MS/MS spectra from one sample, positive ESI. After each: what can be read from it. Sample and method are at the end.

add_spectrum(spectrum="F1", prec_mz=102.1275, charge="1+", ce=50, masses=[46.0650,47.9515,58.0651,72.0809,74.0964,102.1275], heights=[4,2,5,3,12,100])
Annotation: The ion is C6H16N+. Confidence 1.00. Retention time: 1129 s.
Assigned peaks: 46.0650: C2H8N+ loss of C4H8; 58.0651: C3H8N+ loss of C3H8; 72.0809: C4H10N+ loss of C2H6; 74.0964: C4H12N+ loss of C2H4; 102.1275: precursor

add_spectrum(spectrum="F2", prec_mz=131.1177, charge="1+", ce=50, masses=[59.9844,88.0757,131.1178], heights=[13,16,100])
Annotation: C6H15N2O+; most likely C6H14N2O as [M+H]+. No structure assigned. Confidence 0.90. Retention time: 1124 s.
Assigned peaks: 88.0757: C4H10NO+ loss of C2H5N; 131.1178: precursor

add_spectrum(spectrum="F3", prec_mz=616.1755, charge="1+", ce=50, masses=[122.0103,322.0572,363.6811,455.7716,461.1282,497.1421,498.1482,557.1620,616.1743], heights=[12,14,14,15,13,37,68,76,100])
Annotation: Unassigned. Retention time: 1123 s.

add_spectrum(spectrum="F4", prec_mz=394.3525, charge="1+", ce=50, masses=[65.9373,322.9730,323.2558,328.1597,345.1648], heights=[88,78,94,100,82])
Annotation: Unknown. Retention time: 1125 s.

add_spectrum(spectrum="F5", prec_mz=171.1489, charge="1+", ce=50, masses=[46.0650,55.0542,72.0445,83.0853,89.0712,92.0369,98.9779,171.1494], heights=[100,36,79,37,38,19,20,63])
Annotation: Best structure, with high confidence: 3-Cyclohexyl-1,1-dimethylurea, CN(C)C(=O)NC1CCCCC1 (C9H18N2O, [M+H]+). Likely class: Organic carbonic acids and derivatives. Confidence 0.92. Retention time: 1122 s.
Ranked candidates for C9H18N2O [M+H]+: 3-Cyclohexyl-1,1-dimethylurea, CN(C)C(=O)NC1CCCCC1 92%; other 8%
Assigned peaks: 46.0650: C2H8N+ loss of C7H11NO; 55.0542: C4H7+ loss of C5H12N2O; 72.0445: C3H6NO+ loss of C6H13N; 83.0853: C6H11+ (piece *C1CCCCC1); 89.0712: C3H9N2O+ loss of C6H10; 171.1494: precursor

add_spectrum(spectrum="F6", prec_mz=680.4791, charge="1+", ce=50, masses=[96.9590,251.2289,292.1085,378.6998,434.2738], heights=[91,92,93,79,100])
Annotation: Unknown. Retention time: 1124 s.

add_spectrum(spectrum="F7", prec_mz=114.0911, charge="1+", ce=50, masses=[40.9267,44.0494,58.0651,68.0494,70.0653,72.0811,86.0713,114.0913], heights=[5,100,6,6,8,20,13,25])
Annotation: The ion is C6H12NO+. Confidence 0.97. Retention time: 1126 s.
Assigned peaks: 44.0494: C2H6N+ loss of C4H6O; 58.0651: C3H8N+ loss of C3H4O; 68.0494: C4H6N+ loss of C2H6O; 70.0653: C4H8N+ loss of C2H4O; 72.0811: C4H10N+ loss of C2H2O; 114.0913: precursor

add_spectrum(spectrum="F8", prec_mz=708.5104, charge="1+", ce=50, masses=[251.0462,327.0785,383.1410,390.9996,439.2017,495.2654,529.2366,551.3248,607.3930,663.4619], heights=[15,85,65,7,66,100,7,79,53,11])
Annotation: No annotation. Retention time: 1128 s.

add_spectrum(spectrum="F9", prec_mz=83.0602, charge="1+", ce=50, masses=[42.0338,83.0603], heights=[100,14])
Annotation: The ion is C4H7N2+. Confidence 0.99. Retention time: 1122 s.
Assigned peaks: 42.0338: C2H4N+ loss of C2H3N; 83.0603: precursor

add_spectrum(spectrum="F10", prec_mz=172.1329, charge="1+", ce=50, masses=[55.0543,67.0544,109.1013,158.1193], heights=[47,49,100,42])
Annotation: The ion is C9H18NO2+. Confidence 1.00. Retention time: 1122 s.
Assigned peaks: 55.0543: C4H7+ loss of C5H11NO2; 67.0544: C5H7+ loss of C4H11NO2; 109.1013: C8H13+ loss of CH5NO2

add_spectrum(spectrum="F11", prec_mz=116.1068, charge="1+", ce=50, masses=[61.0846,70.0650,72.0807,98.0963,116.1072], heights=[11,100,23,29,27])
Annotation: The ion is C6H14NO+. Confidence 1.00. Retention time: 1125 s.
Assigned peaks: 70.0650: C4H8N+ loss of C2H6O; 72.0807: C4H10N+ loss of C2H4O; 98.0963: C6H12N+ loss of H2O; 116.1072: precursor

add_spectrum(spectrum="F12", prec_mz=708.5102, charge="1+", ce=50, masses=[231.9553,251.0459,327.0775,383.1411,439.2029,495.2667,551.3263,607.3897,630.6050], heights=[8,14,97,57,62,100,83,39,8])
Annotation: No annotation. Retention time: 1123 s.

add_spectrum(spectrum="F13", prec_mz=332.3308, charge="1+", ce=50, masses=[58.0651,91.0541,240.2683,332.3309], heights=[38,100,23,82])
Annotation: Benzyl-dimethyl-tetradecylammonium, CCCCCCCCCCCCCC[N+](C)(C)Cc1ccccc1 or a close isomer (C23H42N, [M]+). Confidence 0.97. Retention time: 1128 s.
Ranked candidates for C23H42N [M]+: Benzyl-dimethyl-tetradecylammonium, CCCCCCCCCCCCCC[N+](C)(C)Cc1ccccc1 97%; other 3%
Assigned peaks: 58.0651: C3H8N+; 91.0541: C7H7+; 240.2683: C16H34N+ loss of C7H8; 332.3309: precursor

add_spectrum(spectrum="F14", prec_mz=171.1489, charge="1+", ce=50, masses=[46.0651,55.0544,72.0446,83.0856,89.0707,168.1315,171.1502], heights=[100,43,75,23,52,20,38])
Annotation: Best structure, with high confidence: 3-Cyclohexyl-1,1-dimethylurea, CN(C)C(=O)NC1CCCCC1 (C9H18N2O, [M+H]+). Confidence 0.92. Retention time: 1127 s.
Ranked candidates for C9H18N2O [M+H]+: 3-Cyclohexyl-1,1-dimethylurea, CN(C)C(=O)NC1CCCCC1 92%; other 8%
Assigned peaks: 46.0651: C2H8N+ loss of C7H11NO; 55.0544: C4H7+ loss of C5H12N2O; 72.0446: C3H6NO+ loss of C6H13N; 83.0856: C6H11+ (piece *C1CCCCC1); 89.0707: C3H9N2O+ loss of C6H10; 171.1502: precursor

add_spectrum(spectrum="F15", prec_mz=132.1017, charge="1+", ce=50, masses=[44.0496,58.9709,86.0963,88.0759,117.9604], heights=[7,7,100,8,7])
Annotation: C6H14NO2+; most likely C6H13NO2 as [M+H]+. No structure assigned. Confidence 0.96. Retention time: 1125 s.
Ranked candidates for C6H13NO2 [M+H]+: Norleucine, CCCCC(N)C(=O)O 14%; Leucine, CC(C)CC(N)C(=O)O 3%; other 83%
Assigned peaks: 44.0496: C2H6N+ loss of C4H8O2; 86.0963: C5H12N+ loss of CH2O2; 88.0759: C4H10NO+ loss of C2H4O

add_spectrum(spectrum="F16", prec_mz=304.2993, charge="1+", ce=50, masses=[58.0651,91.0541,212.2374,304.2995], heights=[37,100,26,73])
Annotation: Benzododecinium, CCCCCCCCCCCC[N+](C)(C)Cc1ccccc1 or a close isomer (C21H38N, [M]+). Confidence 0.97. Retention time: 1127 s.
Ranked candidates for C21H38N [M]+: Benzododecinium, CCCCCCCCCCCC[N+](C)(C)Cc1ccccc1 97%; other 3%
Assigned peaks: 58.0651: C3H8N+; 91.0541: C7H7+; 212.2374: C14H30N+ loss of C7H8; 304.2995: precursor

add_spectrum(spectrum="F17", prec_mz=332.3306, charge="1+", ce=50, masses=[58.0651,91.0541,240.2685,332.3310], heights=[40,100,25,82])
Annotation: Benzyl-dimethyl-tetradecylammonium, CCCCCCCCCCCCCC[N+](C)(C)Cc1ccccc1 or a close isomer (C23H42N, [M]+). Likely class: Benzene and substituted derivatives. Confidence 0.97. Retention time: 1123 s.
Ranked candidates for C23H42N [M]+: Benzyl-dimethyl-tetradecylammonium, CCCCCCCCCCCCCC[N+](C)(C)Cc1ccccc1 97%; other 3%
Assigned peaks: 58.0651: C3H8N+; 91.0541: C7H7+; 240.2685: C16H34N+ loss of C7H8; 332.3310: precursor

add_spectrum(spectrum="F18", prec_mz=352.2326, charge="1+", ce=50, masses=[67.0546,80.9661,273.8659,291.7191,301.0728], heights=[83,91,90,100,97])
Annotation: No annotation. Retention time: 1128 s.

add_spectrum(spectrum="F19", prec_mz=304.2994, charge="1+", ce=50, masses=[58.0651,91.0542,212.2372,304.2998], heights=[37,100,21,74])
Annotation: The ion is C21H38N+. Confidence 1.00. Retention time: 1122 s.
Assigned peaks: 58.0651: C3H8N+; 91.0542: C7H7+; 212.2372: C14H30N+ loss of C7H8; 304.2998: precursor

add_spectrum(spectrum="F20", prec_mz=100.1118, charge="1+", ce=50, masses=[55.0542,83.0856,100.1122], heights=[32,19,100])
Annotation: The ion is C6H14N+. Confidence 1.00. Retention time: 1125 s.
Assigned peaks: 55.0542: C4H7+ loss of C2H7N; 83.0856: C6H11+ loss of NH3; 100.1122: precursor

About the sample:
Organism: Homo sapiens (uninfected)
Acquired on: Thermo Orbitrap Exploris 240
Time: 8 h
Material: red blood cells
Health: uninfected
Treatment: vehicle (DMSO)
This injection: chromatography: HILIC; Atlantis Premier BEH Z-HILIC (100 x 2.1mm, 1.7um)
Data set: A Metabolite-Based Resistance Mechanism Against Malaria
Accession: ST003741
